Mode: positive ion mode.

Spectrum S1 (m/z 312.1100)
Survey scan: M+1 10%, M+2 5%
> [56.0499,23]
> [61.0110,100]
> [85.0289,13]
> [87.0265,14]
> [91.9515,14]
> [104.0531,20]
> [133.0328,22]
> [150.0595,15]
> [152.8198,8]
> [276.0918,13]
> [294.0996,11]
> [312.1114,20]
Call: C11H22NO7S+; most likely C11H21NO7S as [M+H]+. No structure assigned. Eluted at 448 s. Collision energy 53.
Assigned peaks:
312.1114 C11H22NO7S+ precursor
276.0918 C11H18NO5S+ (loss of 2 H2O)
150.0595 C5H12NO2S+
133.0328 C5H9O2S+
104.0531 C4H10NS+
87.0265 C4H7S+
85.0289 C4H5O2+
61.0110 C2H5S+
56.0499 C3H6N+

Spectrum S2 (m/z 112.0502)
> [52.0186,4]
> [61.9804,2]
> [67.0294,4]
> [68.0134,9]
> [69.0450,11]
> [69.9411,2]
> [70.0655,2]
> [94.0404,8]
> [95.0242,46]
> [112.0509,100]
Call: Putatively Cytosine (C4H5N3O, [M+H]+): Nc1ccnc(=O)[nH]1. Eluted at 448 s. Collision energy 53.
Assigned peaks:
112.0509 C4H6N3O+ precursor
95.0242 C4H3N2O+ (loss of NH3)
94.0404 C4H4N3+ (loss of H2O)
69.0450 C3H5N2+ (loss of HNCO)
68.0134 C3H2NO+ (loss of CH4N2)
67.0294 C3H3N2+ (loss of CH3NO)
52.0186 C3H2N+ (loss of CH4N2O)

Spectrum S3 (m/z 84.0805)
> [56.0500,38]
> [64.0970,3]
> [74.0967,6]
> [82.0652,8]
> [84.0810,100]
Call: Ion formula C5H10N+; adduct and structure open. Eluted at 451 s. Collision energy 53.
Assigned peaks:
84.0810 C5H10N+ precursor
56.0500 C3H6N+ (loss of C2H4)

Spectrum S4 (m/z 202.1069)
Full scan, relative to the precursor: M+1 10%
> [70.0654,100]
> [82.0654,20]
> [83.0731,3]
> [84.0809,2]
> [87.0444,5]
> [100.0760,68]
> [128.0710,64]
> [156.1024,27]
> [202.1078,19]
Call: Ion formula C9H16NO4+; adduct and structure open. Likely class: Carboxylic acids and derivatives. Eluted at 454 s. Collision energy 53.
Assigned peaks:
202.1078 C9H16NO4+ precursor
156.1024 C8H14NO2+ (loss of CH2O2)
128.0710 C6H10NO2+ (loss of C3H6O2)
100.0760 C5H10NO+
87.0444 C4H7O2+
82.0654 C5H8N+
70.0654 C4H8N+

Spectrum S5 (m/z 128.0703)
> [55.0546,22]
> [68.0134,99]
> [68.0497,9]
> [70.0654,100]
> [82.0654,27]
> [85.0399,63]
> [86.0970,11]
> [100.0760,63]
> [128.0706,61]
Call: Ion formula C6H10NO2+; adduct and structure open. May be an in-source fragment. Eluted at 455 s. Collision energy 53.
Assigned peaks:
128.0706 C6H10NO2+ precursor
100.0760 C5H10NO+ (loss of CO)
82.0654 C5H8N+ (loss of CH2O2)
70.0654 C4H8N+ (loss of C2H2O2)
68.0497 C4H6N+ (loss of C2H4O2)
68.0134 C3H2NO+ (loss of C3H8O)
55.0546 C4H7+ (loss of C2H3NO2)

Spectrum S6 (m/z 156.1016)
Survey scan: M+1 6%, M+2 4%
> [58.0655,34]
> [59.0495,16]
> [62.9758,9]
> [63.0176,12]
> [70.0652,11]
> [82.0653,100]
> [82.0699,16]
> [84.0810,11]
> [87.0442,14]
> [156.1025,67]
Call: Ion formula C8H14NO2+; adduct and structure open. May be an in-source fragment. Eluted at 458 s. Collision energy 53.
Assigned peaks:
156.1025 C8H14NO2+ precursor
87.0442 C4H7O2+ (loss of C4H7N)
84.0810 C5H10N+ (loss of C3H4O2)
82.0653 C5H8N+ (loss of C3H6O2)
70.0652 C4H8N+ (loss of C4H6O2)
59.0495 C3H7O+ (loss of C5H7NO)
58.0655 C3H8N+ (loss of C5H6O2)

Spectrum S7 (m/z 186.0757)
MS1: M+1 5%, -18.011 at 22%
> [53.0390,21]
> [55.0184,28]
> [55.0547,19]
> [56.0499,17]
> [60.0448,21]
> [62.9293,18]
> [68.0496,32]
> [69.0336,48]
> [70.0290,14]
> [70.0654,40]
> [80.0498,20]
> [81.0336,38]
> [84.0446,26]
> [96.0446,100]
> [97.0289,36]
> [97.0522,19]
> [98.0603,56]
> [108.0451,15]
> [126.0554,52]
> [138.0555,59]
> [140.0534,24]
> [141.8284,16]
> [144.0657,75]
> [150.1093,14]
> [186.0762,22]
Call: Ion formula C8H12NO4+; adduct and structure open. Eluted at 458 s. Collision energy 53.
Assigned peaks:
186.0762 C8H12NO4+ precursor
144.0657 C6H10NO3+ (loss of C2H2O)
138.0555 C7H8NO2+ (loss of CH4O2)
126.0554 C6H8NO2+ (loss of C2H4O2)
108.0451 C6H6NO+ (loss of C2H6O3)
98.0603 C5H8NO+ (loss of C3H4O3)
97.0289 C5H5O2+ (loss of C3H7NO2)
96.0446 C5H6NO+ (loss of C3H6O3)
84.0446 C4H6NO+
81.0336 C5H5O+
80.0498 C5H6N+
70.0654 C4H8N+
70.0290 C3H4NO+
69.0336 C4H5O+
68.0496 C4H6N+
60.0448 C2H6NO+
56.0499 C3H6N+
55.0547 C4H7+
55.0184 C3H3O+
53.0390 C4H5+

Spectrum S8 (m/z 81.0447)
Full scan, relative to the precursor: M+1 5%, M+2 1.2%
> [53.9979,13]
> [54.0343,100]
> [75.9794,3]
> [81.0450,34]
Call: Ion formula C4H5N2+; adduct and structure open. May be an in-source fragment. Eluted at 461 s. Collision energy 53.
Assigned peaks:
81.0450 C4H5N2+ precursor
54.0343 C3H4N+ (loss of HCN)

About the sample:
Organism: Rattus norvegicus
MS platform: Thermo Q Exactive Orbitrap
Preparation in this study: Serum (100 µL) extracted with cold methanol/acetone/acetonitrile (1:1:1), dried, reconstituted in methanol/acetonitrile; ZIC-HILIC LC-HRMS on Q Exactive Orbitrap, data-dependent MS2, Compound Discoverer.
Time: 3 weeks treatment
Treatment: fluoxetine
Material: serum
Health: control (group housed)
Dose: 15 mg/kg/day
Title: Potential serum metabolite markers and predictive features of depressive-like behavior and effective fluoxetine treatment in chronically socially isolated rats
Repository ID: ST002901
